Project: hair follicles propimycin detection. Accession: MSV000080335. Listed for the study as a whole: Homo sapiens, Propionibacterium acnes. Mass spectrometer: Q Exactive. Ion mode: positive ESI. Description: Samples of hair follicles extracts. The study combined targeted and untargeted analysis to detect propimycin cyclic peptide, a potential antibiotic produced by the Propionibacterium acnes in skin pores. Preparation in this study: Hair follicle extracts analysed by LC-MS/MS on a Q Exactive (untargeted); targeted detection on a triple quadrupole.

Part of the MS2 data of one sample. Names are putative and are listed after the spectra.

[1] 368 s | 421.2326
141.0886 / 2 <C6H14NaO2+>; 146.9817 / 37 <C2H5NaO4P+>; 203.0442 / 6 <C6H13NaO4P+>; 221.0550 / 12 <C6H15NaO5P+>; 321.1433 / 31 <C12H27NaO6P+>; 322.1467 / 5; 399.1382 / 2; 421.2325 / 100 <C18H39NaO7P+ precursor>
[2] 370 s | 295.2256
81.0700 / 48 <C6H9+>; 85.1013 / 48 <C6H13+>; 93.0700 / 40 <C7H9+>; 95.0855 / 45 <C7H11+>; 105.0698 / 27 <C8H9+>; 107.0855 / 39 <C8H11+>; 109.1013 / 39 <C8H13+>; 113.0961 / 40 <C7H13O+>; 121.1011 / 35 <C9H13+>; 135.1168 / 30 <C10H15+>; 147.1169 / 27 <C11H15+>; 151.1117 / 42 <C10H15O+>; 165.1276 / 28 <C11H17O+>; 277.2156 / 100 <C18H29O2+ (H2O lost)>
[3] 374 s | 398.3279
83.0856 / 7 <C6H11+>; 85.0285 / 100 <C4H5O2+>; 86.0318 / 5; 101.0960 / 7 <C6H13O+>; 107.0703 / 4 <C4H11O3+>; 119.0855 / 15 <C9H11+>; 120.0888 / 6; 184.0733 / 20 <C9H12O4+•>; 199.0728 / 19; 264.2681 / 8 <C18H34N+>; 296.2937 / 4; 299.1610 / 9; 339.2542 / 4 <C20H35O4+ (C3H9N lost)>; 398.3268 / 58 <C23H44NO4+ precursor>
[4] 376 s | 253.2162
81.0700 / 74 <C6H9+>; 83.0857 / 26 <C6H11+>; 95.0855 / 100 <C7H11+>; 97.1012 / 22 <C7H13+>; 109.1012 / 63 <C8H13+>; 111.1167 / 15 <C8H15+>; 121.1011 / 20 <C9H13+>; 123.1168 / 24 <C9H15+>; 135.1168 / 16 <C10H15+>; 137.1325 / 13 <C10H17+>; 198.0831 / 13; 207.2104 / 17; 217.1952 / 30 <C16H25+ (2 H2O lost)>; 235.2052 / 30 <C16H27O+ (H2O lost)>
[5] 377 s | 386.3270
81.0700 / 3; 85.0285 / 100 <C4H5O2+>; 86.0318 / 5; 95.0855 / 4 <C7H11+>; 129.0909 / 66 <C7H13O2+>; 327.2526 / 7 <C19H35O4+ (C3H9N lost)>; 368.3889 / 11; 369.3921 / 4; 386.3266 / 49 <C22H44NO4+ precursor>

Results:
1 (421.2326): Composition C18H39NaO7P+; not identified further. Likely class: Organic phosphoric acids and derivatives. Confidence 1.00.
2 (295.2256): Composition C18H31O3+; not identified further.
3 (398.3279): acylcarnitine; CAR 16:1; C23H43NO4; [M+H]+. Double-bond position and branching are not determined.
4 (253.2162): Level 3: related to FA 20:2, with -C4H8 (-56.0626 Da). So [M+H]+ of C16H28O2. Likely change: C4H8 fewer (shorter chain). The link is tentative.
5 (386.3270): acylcarnitine; CAR 15:0; C22H43NO4; [M+H]+.
